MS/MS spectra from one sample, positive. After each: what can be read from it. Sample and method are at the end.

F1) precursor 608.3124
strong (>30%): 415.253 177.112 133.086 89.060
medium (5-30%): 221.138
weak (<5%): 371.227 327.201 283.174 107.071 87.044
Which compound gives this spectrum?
Likely formula C24H46O16 ([M+NH4]+, ion C24H50NO16+). Eluted at 9.0 min.
Annotated peaks: 87.044 C4H7O2+; 89.060 C4H9O2+; 133.086 C6H13O3+; 177.112 C8H17O4+; 221.138 C10H21O5+; 283.174 C12H27O7+; 327.201 C14H31O8+; 371.227 C16H35O9+; 415.253 C18H39O10+
Candidates for C24H46O16 [M+NH4]+, with the chance of each: 18% O=C(O)C1OC(OCCOCCOCCOCCOCCOCCOCCOCCOCCO)C(O)C(O)C1O (in silico); 82% none of these

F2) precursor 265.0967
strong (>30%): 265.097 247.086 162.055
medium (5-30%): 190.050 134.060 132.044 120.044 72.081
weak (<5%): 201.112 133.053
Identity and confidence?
Likely formula C16H12N2O2 ([M+H]+, ion C16H13N2O2+). Eluted at 9.0 min.
Annotated peaks: 120.044 C7H6NO+; 132.044 C8H6NO+; 134.060 C8H8NO+; 162.055 C9H8NO2+; 247.086 C16H11N2O+ loss of H2O; 265.097 C16H13N2O2+ precursor
Candidates for C16H12N2O2 [M+H]+, with the chance of each: 11% 2-(3-oxo-1,2-dihydroindol-2-yl)-1,2-dihydroindol-3-one, O=C1c2ccccc2NC1C1Nc2ccccc2C1=O; 3% 1-(3-oxo-1,2-dihydroindol-2-yl)-2H-indol-3-one, O=C1CN(C2Nc3ccccc3C2=O)c2ccccc21; 86% none of these

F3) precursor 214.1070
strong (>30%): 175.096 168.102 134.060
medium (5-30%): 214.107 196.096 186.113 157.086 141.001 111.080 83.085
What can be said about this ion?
Ion formula C10H16NO4+; adduct and structure open. Eluted at 9.0 min.
Annotated peaks: 83.085 C6H11+; 111.080 C7H11O+; 134.060 C8H8NO+ loss of C2H8O3; 157.086 C8H13O3+ loss of C2H3NO; 168.102 C9H14NO2+ loss of CH2O2; 175.096 C8H15O4+ loss of C2HN; 186.113 C9H16NO3+ loss of CO; 196.096 C10H14NO3+ loss of H2O; 214.107 C10H16NO4+ precursor

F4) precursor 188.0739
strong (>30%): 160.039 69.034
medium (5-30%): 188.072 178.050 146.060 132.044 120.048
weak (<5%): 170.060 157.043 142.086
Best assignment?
Ion formula C8H14NO2S+; adduct and structure open. This ion alone may not settle the call. Eluted at 9.0 min.
Annotated peaks: 69.034 C4H5O+; 120.048 C4H10NOS+ loss of C4H4O; 142.086 C7H12NO2+ loss of CH2S; 188.072 C8H14NO2S+ precursor

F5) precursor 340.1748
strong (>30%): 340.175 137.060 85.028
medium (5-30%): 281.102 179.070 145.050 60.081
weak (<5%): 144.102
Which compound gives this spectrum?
Ion formula C17H26NO6+; adduct and structure open. Class: Fatty Acyls. Eluted at 9.0 min.
Annotated peaks: 60.081 C3H10N+; 85.028 C4H5O2+; 137.060 C8H9O2+; 144.102 C7H14NO2+; 145.050 C6H9O4+; 179.070 C10H11O3+; 281.102 C14H17O6+ loss of C3H9N; 340.175 C17H26NO6+ precursor

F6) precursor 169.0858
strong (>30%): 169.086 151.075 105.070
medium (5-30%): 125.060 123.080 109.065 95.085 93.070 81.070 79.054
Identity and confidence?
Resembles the [M+H]+ spectrum of Terrein (CCCC1CC(=O)C(=O)C1=O, m/z 155.0703); the precursor differs by +CH2. So [M+H]+ of C9H12O3. The scaffold is a hypothesis. Eluted at 9.0 min.
Annotated peaks: 79.054 C6H7+ loss of C3H6O3; 81.070 C6H9+ loss of C3H4O3; 93.070 C7H9+ loss of C2H4O3; 95.085 C7H11+ loss of C2H2O3; 105.070 C8H9+ loss of CH2O2 + H2O; 109.065 C7H9O+ loss of C2H4O2; 123.080 C8H11O+ loss of CH2O2; 125.060 C7H9O2+ loss of C2H4O; 151.075 C9H11O2+ loss of H2O; 169.086 C9H13O3+ precursor

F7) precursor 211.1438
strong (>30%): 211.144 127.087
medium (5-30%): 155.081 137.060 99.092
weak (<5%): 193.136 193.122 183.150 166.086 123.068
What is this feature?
Ion formula C11H19N2O2+; adduct and structure open. Eluted at 9.0 min.
Annotated peaks: 99.092 C5H11N2+; 127.087 C6H11N2O+ loss of C5H8O; 137.060 C8H9O2+ loss of C3H10N2; 155.081 C7H11N2O2+ loss of C4H8; 166.086 C9H12NO2+ loss of C2H7N; 183.150 C10H19N2O+ loss of CO; 211.144 C11H19N2O2+ precursor

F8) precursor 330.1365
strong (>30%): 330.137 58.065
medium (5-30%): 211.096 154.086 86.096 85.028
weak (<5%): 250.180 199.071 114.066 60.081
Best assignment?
Ion C15H24NO5S+; neutral C15H23NO5S, RDBE 5; structure open. Eluted at 9.0 min.
Annotated peaks: 58.065 C3H8N+; 85.028 C4H5O2+; 86.096 C5H12N+; 154.086 C8H12NO2+; 211.096 C11H15O4+; 250.180 C15H24NO2+ loss of SO3; 330.137 C15H24NO5S+ precursor

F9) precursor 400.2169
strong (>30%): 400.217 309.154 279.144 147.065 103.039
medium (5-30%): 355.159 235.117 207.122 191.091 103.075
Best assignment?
Likely formula C16H30O10 ([M+NH4]+, ion C16H34NO10+). Eluted at 9.0 min.
Annotated peaks: 103.039 C4H7O3+; 103.075 C5H11O2+; 147.065 C6H11O4+; 191.091 C8H15O5+; 207.122 C9H19O5+; 235.117 C10H19O6+; 279.144 C12H23O7+; 309.154 C13H25O8+ loss of C3H9NO2; 355.159 C14H27O10+ loss of C2H7N; 400.217 C16H34NO10+ precursor
Candidates for C16H30O10 [M+NH4]+, with the chance of each: 14% COC(=O)CCOCCOCCOCCOCCOCCOCC(=O)O; 11% CCOC(=O)COCCOCCOCCOCCOCCOCC(=O)O (in silico); 75% none of these

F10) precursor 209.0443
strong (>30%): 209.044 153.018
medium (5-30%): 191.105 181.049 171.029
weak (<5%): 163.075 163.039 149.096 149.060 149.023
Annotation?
Ion formula C10H9O5+; adduct and structure open. Eluted at 9.0 min.
Annotated peaks: 149.023 C8H5O3+ loss of C2H4O2; 153.018 C7H5O4+ loss of C3H4O; 163.039 C9H7O3+ loss of CH2O2; 171.029 C7H7O5+ loss of C3H2; 181.049 C9H9O4+ loss of CO; 209.044 C10H9O5+ precursor

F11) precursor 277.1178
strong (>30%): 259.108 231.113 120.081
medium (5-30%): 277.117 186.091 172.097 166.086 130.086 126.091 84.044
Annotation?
Likely formula C14H16N2O4 ([M+H]+, ion C14H17N2O4+). Eluted at 9.1 min.
Annotated peaks: 84.044 C4H6NO+; 120.081 C8H10N+; 126.091 C7H12NO+; 130.086 C6H12NO2+; 166.086 C9H12NO2+; 172.097 C8H14NO3+; 186.091 C12H12NO+ loss of C2H5NO3; 231.113 C13H15N2O2+ loss of CH2O2; 259.108 C14H15N2O3+ loss of H2O; 277.117 C14H17N2O4+ precursor
Candidates for C14H16N2O4 [M+H]+, with the chance of each: 16% 3-(5-benzyl-3,6-dioxopiperazin-2-yl)propanoic acid, O=C(O)CCC1NC(=O)C(Cc2ccccc2)NC1=O; 84% none of these

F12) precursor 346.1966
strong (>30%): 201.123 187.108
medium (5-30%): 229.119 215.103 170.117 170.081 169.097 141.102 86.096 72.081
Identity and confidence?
Likely formula C15H27N3O6 ([M+H]+, ion C15H28N3O6+). Eluted at 9.1 min.
Annotated peaks: 72.081 C4H10N+; 86.096 C5H12N+; 141.102 C7H13N2O+; 169.097 C8H13N2O2+; 170.081 C8H12NO3+; 170.117 C9H16NO2+; 187.108 C8H15N2O3+; 201.123 C9H17N2O3+; 215.103 C9H15N2O4+; 229.119 C10H17N2O4+

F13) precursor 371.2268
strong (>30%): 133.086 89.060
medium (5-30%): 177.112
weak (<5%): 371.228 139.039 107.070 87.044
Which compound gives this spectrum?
Ion formula C16H35O9+; adduct and structure open. Eluted at 9.1 min.
Annotated peaks: 89.060 C4H9O2+; 133.086 C6H13O3+; 177.112 C8H17O4+; 371.228 C16H35O9+ precursor

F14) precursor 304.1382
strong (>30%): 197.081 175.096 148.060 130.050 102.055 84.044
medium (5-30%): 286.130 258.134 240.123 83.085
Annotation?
Likely formula C13H21NO7 ([M+H]+, ion C13H22NO7+). Class: Carboxylic acids and derivatives. Eluted at 9.1 min.
Annotated peaks: 83.085 C6H11+; 84.044 C4H6NO+; 102.055 C4H8NO2+; 130.050 C5H8NO3+; 148.060 C5H10NO4+; 175.096 C8H15O4+; 197.081 C10H13O4+; 240.123 C12H18NO4+ loss of CH2O2 + H2O; 258.134 C12H20NO5+ loss of CH2O2
Candidates for C13H21NO7 [M+H]+, with the chance of each: 18% O=C(O)CCCCCCC(=O)NC(CCC(=O)O)C(=O)O (in silico); 82% none of these

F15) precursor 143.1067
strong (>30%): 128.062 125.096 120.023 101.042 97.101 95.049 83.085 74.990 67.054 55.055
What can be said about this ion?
Ion formula C8H15O2+; adduct and structure open. Eluted at 9.1 min.
Annotated peaks: 55.055 C4H7+ loss of C4H8O2; 67.054 C5H7+ loss of C3H8O2; 83.085 C6H11+ loss of C2H4O2; 95.049 C6H7O+ loss of C2H8O; 97.101 C7H13+ loss of CH2O2; 125.096 C8H13O+ loss of H2O
Candidates for C8H14O2 [M+H]+, with the chance of each: 25% 3-Hexenyl acetate, CCC=CCCOC(C)=O; 14% CCCC1CCCC(=O)O1; 7% gamma-Octanolactone, CCCCC1CCC(=O)O1; 5% Cypionic acid, O=C(O)CCC1CCCC1; 49% none of these

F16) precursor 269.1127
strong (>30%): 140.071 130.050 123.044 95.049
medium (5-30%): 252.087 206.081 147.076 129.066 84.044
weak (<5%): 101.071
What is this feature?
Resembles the [M+H]+ spectrum of a known compound (CC=CC=CC(=O)NC(CCC(N)=O)C(=O)O, m/z 241.1183); the precursor differs by +CO. Likely C12H16N2O5, observed as [M+H]+. Treat the relationship as a lead only. Eluted at 9.1 min.
Annotated peaks: 84.044 C4H6NO+; 95.049 C6H7O+; 101.071 C4H9N2O+; 123.044 C7H7O2+; 129.066 C5H9N2O2+; 130.050 C5H8NO3+; 140.071 C7H10NO2+; 147.076 C5H11N2O3+; 252.087 C12H14NO5+ loss of NH3

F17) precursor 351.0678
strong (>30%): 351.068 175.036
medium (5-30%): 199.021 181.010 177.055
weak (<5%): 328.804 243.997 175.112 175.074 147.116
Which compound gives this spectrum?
Likely formula C14H16O9 ([M+Na]+, ion C14H16NaO9+). Eluted at 9.1 min.
Annotated peaks: 175.036 C8H8NaO3+; 175.074 C9H12NaO2+; 177.055 C10H9O3+; 181.010 C6H6NaO5+; 199.021 C6H8NaO6+; 351.068 C14H16NaO9+ precursor
Candidates for C14H16O9 [M+Na]+, with the chance of each: 5% O=C(O)Cc1cccc(OC2OC(C(=O)O)C(O)C(O)C2O)c1; 5% CC(=O)c1ccc(OC2OC(C(=O)O)C(O)C(O)C2O)cc1O; 4% O=C(O)Cc1ccc(OC2OC(C(=O)O)C(O)C(O)C2O)cc1; 86% none of these

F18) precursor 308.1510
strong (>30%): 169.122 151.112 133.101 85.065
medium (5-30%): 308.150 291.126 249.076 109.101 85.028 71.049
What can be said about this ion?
Ion formula C13H26NO5S+; adduct and structure open. Eluted at 9.1 min.
Annotated peaks: 71.049 C4H7O+; 85.028 C4H5O2+; 85.065 C5H9O+; 109.101 C8H13+; 133.101 C10H13+; 151.112 C10H15O+; 169.122 C10H17O2+; 291.126 C13H23O5S+ loss of NH3; 308.150 C13H26NO5S+ precursor

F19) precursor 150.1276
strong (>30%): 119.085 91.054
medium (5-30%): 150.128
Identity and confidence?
Ion formula C10H16N+; adduct and structure open. Eluted at 9.1 min.
Annotated peaks: 91.054 C7H7+ loss of C3H9N; 119.085 C9H11+ loss of CH5N; 150.128 C10H16N+ precursor

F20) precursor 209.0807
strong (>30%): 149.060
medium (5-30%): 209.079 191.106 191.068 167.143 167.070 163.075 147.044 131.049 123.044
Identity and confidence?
Ion formula C11H13O4+; adduct and structure open. May be an in-source fragment. Eluted at 9.2 min.
Annotated peaks: 123.044 C7H7O2+ loss of C4H6O2; 131.049 C9H7O+ loss of C2H6O3; 147.044 C9H7O2+ loss of C2H6O2; 149.060 C9H9O2+ loss of C2H4O2; 163.075 C10H11O2+ loss of CH2O2; 167.070 C9H11O3+ loss of C2H2O; 209.079 C11H13O4+ precursor

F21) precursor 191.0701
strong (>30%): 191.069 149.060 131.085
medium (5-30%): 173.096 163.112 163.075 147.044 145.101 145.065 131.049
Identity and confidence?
Ion formula C11H11O3+; adduct and structure open. Eluted at 9.2 min.
Annotated peaks: 131.049 C9H7O+ loss of C2H4O2; 145.065 C10H9O+ loss of CH2O2; 147.044 C9H7O2+ loss of C2H4O; 149.060 C9H9O2+ loss of C2H2O; 163.075 C10H11O2+ loss of CO; 191.069 C11H11O3+ precursor
Candidates for C11H12O4 [M+H-H2O]+, with the chance of each: 11% 5-(3,4-Dihydroxybenzyl)-4,5-dihydrofuran-2(3H)-one, O=C1CCC(Cc2ccc(O)c(O)c2)O1; 5% 3-phenylpentanedioic acid, O=C(O)CC(CC(=O)O)c1ccccc1; 84% none of these

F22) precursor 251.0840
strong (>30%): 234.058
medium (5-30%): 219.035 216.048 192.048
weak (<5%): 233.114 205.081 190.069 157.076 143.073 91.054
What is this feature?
Likely formula C12H14N2O2S ([M+H]+, ion C12H15N2O2S+). Eluted at 9.2 min.
Annotated peaks: 157.076 C10H9N2+ loss of C2H6O2S; 192.048 C10H10NOS+ loss of C2H5NO; 216.048 C12H10NOS+ loss of H2O + NH3; 219.035 C11H9NO2S+•; 234.058 C12H12NO2S+ loss of NH3
Candidates for C12H14N2O2S [M+H]+, with the chance of each: 18% CSc1[nH]c2ccccc2c1CC(N)C(=O)O (in silico); 82% none of these

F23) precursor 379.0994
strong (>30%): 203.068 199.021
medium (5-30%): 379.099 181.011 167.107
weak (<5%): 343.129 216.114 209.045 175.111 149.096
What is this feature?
Likely formula C16H20O9 ([M+Na]+, ion C16H20NaO9+). Eluted at 9.2 min.
Annotated peaks: 167.107 C10H15O2+; 175.111 C12H15O+; 181.011 C6H6NaO5+; 199.021 C6H8NaO6+; 203.068 C10H12NaO3+; 379.099 C16H20NaO9+ precursor

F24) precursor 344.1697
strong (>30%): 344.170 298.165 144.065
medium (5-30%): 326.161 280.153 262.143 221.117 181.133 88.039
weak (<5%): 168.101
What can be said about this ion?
Likely formula C16H25NO7 ([M+H]+, ion C16H26NO7+). Class: Carboxylic acids and derivatives. Eluted at 9.2 min.
Annotated peaks: 88.039 C3H6NO2+; 144.065 C6H10NO3+; 168.101 C9H14NO2+; 221.117 C13H17O3+; 262.143 C15H20NO3+ loss of CH6O4; 298.165 C15H24NO5+ loss of CH2O2; 344.170 C16H26NO7+ precursor

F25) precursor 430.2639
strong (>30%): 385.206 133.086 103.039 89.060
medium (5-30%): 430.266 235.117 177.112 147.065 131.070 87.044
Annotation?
Likely formula C18H36O10 ([M+NH4]+, ion C18H40NO10+). Eluted at 9.2 min.
Annotated peaks: 87.044 C4H7O2+; 89.060 C4H9O2+; 103.039 C4H7O3+; 131.070 C6H11O3+; 133.086 C6H13O3+; 147.065 C6H11O4+; 177.112 C8H17O4+; 235.117 C10H19O6+; 385.206 C16H33O10+ loss of C2H7N; 430.266 C18H40NO10+ precursor
Candidates for C18H36O10 [M+NH4]+, with the chance of each: 35% CCOC(=O)COCCOCCOCCOCCOCCOCCOCCO; 13% COC(=O)CCOCCOCCOCCOCCOCCOCCOCCO; 52% none of these

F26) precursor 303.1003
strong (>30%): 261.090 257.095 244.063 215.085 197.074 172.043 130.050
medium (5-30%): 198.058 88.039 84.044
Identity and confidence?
Likely formula C12H18N2O5S ([M+H]+, ion C12H19N2O5S+). Eluted at 9.2 min.
Annotated peaks: 84.044 C4H6NO+; 88.039 C3H6NO2+; 130.050 C5H8NO3+; 172.043 C7H10NO2S+; 197.074 C9H13N2OS+; 198.058 C9H12NO2S+; 215.085 C9H15N2O2S+ loss of C3H4O3; 244.063 C10H14NO4S+ loss of C2H5NO; 257.095 C11H17N2O3S+ loss of CH2O2; 261.090 C10H17N2O4S+ loss of C2H2O

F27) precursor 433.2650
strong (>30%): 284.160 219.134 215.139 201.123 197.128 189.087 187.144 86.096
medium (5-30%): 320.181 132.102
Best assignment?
Likely formula C19H36N4O7 ([M+H]+, ion C19H37N4O7+). Class: Polypeptides. Eluted at 9.2 min.
Annotated peaks: 86.096 C5H12N+; 132.102 C6H14NO2+; 187.144 C9H19N2O2+; 189.087 C7H13N2O4+; 197.128 C10H17N2O2+; 201.123 C9H17N2O3+; 215.139 C10H19N2O3+; 219.134 C9H19N2O4+; 284.160 C13H22N3O4+; 320.181 C13H26N3O6+

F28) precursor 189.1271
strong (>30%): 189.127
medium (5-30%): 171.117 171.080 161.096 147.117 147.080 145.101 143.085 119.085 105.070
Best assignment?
Ion formula C13H17O+; adduct and structure open. Eluted at 9.2 min.
Annotated peaks: 105.070 C8H9+ loss of C5H8O; 119.085 C9H11+ loss of C4H6O; 143.085 C11H11+ loss of C2H6O; 145.101 C11H13+ loss of C2H4O; 147.080 C10H11O+ loss of C3H6; 147.117 C11H15+ loss of C2H2O; 161.096 C11H13O+ loss of C2H4; 171.117 C13H15+ loss of H2O; 189.127 C13H17O+ precursor

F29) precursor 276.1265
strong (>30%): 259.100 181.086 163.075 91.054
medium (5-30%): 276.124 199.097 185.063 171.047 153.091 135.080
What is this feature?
Ion formula C12H22NO4S+; adduct and structure open. Eluted at 9.2 min.
Annotated peaks: 91.054 C7H7+; 135.080 C9H11O+; 153.091 C9H13O2+; 163.075 C10H11O2+; 171.047 C8H11O2S+; 181.086 C10H13O3+ loss of C2H9NOS; 185.063 C9H13O2S+ loss of C3H9NO2; 199.097 C10H15O4+ loss of C2H7NS; 259.100 C12H19O4S+ loss of NH3; 276.124 C12H22NO4S+ precursor

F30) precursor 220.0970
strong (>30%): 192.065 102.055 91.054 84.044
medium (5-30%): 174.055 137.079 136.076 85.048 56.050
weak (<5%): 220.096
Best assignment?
Ion formula C12H14NO3+; adduct and structure open. Eluted at 9.3 min.
Annotated peaks: 56.050 C3H6N+; 84.044 C4H6NO+; 91.054 C7H7+; 102.055 C4H8NO2+; 136.076 C8H10NO+ loss of C4H4O2; 174.055 C10H8NO2+ loss of C2H6O; 192.065 C10H10NO3+ loss of C2H4; 220.096 C12H14NO3+ precursor

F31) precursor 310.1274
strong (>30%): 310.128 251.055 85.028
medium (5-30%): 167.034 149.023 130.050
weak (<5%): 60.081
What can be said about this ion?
Ion formula C15H20NO6+; adduct and structure open. Eluted at 9.3 min.
Annotated peaks: 60.081 C3H10N+; 85.028 C4H5O2+; 130.050 C5H8NO3+; 149.023 C8H5O3+; 167.034 C8H7O4+; 251.055 C12H11O6+ loss of C3H9N; 310.128 C15H20NO6+ precursor

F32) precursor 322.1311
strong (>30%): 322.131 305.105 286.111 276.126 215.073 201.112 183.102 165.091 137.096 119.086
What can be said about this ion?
Ion formula C13H24NO6S+; adduct and structure open. Class: Carboxylic acids and derivatives. Eluted at 9.3 min.
Annotated peaks: 119.086 C9H11+; 137.096 C9H13O+; 165.091 C10H13O2+; 183.102 C10H15O3+; 201.112 C10H17O4+; 215.073 C10H15O3S+; 276.126 C12H22NO4S+ loss of CH2O2; 286.111 C13H20NO4S+ loss of 2 H2O; 305.105 C13H21O6S+ loss of NH3; 322.131 C13H24NO6S+ precursor

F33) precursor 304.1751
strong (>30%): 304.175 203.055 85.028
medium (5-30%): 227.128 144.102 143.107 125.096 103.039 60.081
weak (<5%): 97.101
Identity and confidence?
Level 3: CAR 7:1;O2 | C14H25NO6 | [M+H]+. The places of the oxygens and of any double bond are not determined. Eluted at 9.3 min.
Annotated peaks: 60.081 C3H10N+; 85.028 C4H5O2+; 103.039 C4H7O3+; 125.096 C8H13O+; 143.107 C8H15O2+; 144.102 C7H14NO2+; 203.055 C8H11O6+; 227.128 C12H19O4+ loss of C2H7NO2; 304.175 C14H26NO6+ precursor

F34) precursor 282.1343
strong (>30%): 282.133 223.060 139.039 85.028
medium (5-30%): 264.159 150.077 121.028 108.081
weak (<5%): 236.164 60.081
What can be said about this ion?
Ion formula C14H20NO5+; adduct and structure open. Eluted at 9.3 min.
Annotated peaks: 60.081 C3H10N+; 85.028 C4H5O2+; 108.081 C7H10N+; 121.028 C7H5O2+; 139.039 C7H7O3+; 223.060 C11H11O5+ loss of C3H9N; 282.133 C14H20NO5+ precursor

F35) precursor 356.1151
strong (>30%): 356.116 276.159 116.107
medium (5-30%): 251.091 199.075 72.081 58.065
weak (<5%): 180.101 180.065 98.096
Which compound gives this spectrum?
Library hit: 4-Hydroxypropanolol-sulfate; C16H21NO6S; [M+H]+; CC(C)NCC(O)COc1ccc(OS(=O)(=O)O)c2ccccc12. Eluted at 9.3 min.
Annotated peaks: 58.065 C3H8N+; 72.081 C4H10N+ (*CNC(C)C); 98.096 C6H12N+; 116.107 C6H14NO+ (*CC(O)CNC(C)C); 199.075 C13H11O2+; 276.159 C16H22NO3+ (*Oc1ccc(OCC(O)CNC(C)C)c2ccccc12); 356.116 C16H22NO6S+ precursor

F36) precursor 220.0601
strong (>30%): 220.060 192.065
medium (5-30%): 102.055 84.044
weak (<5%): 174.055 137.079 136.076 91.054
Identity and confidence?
Likely formula C11H9NO4 ([M+H]+, ion C11H10NO4+). Class: Quinolines and derivatives. Eluted at 9.3 min.
Annotated peaks: 84.044 C4H6NO+; 91.054 C7H7+; 174.055 C10H8NO2+ loss of CH2O2; 192.065 C10H10NO3+ loss of CO; 220.060 C11H10NO4+ precursor
Candidates for C11H9NO4 [M+H]+, with the chance of each: 38% 4-hydroxy-8-methoxyquinoline-2-carboxylic acid, COc1cccc2c(O)cc(C(=O)O)nc12; 5% 6-Methoxykynurenic acid, COc1ccc2[nH]c(C(=O)O)cc(=O)c2c1; 5% 7-Methoxy-4-oxo-1,4-dihydroquinoline-2-carboxylic acid, COc1ccc2c(=O)cc(C(=O)O)[nH]c2c1; 5% COc1cc(C(=O)O)nc2c(O)cccc12; 47% none of these

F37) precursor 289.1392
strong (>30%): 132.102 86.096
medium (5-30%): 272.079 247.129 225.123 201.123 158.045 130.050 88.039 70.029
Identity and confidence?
Likely formula C12H20N2O6 ([M+H]+, ion C12H21N2O6+). Eluted at 9.3 min.
Annotated peaks: 70.029 C3H4NO+; 86.096 C5H12N+; 88.039 C3H6NO2+; 130.050 C5H8NO3+; 132.102 C6H14NO2+; 158.045 C6H8NO4+; 201.123 C9H17N2O3+ loss of C3H4O3; 225.123 C11H17N2O3+ loss of CH2O2 + H2O; 247.129 C10H19N2O5+ loss of C2H2O

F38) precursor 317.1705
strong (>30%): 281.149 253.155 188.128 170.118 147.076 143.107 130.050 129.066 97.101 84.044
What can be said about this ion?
Likely formula C14H24N2O6 ([M+H]+, ion C14H25N2O6+). Eluted at 9.3 min.
Annotated peaks: 84.044 C4H6NO+; 97.101 C7H13+; 129.066 C5H9N2O2+; 130.050 C5H8NO3+; 143.107 C8H15O2+; 147.076 C5H11N2O3+; 170.118 C9H16NO2+; 188.128 C9H18NO3+; 253.155 C13H21N2O3+ loss of CH2O2 + H2O; 281.149 C14H21N2O4+ loss of 2 H2O

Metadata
Source: Homo sapiens
Material: urine
Treatment: smokers
Method: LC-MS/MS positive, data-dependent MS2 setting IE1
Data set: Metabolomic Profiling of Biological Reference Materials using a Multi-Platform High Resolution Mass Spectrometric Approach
Keywords: Metabolomics, Biofluid
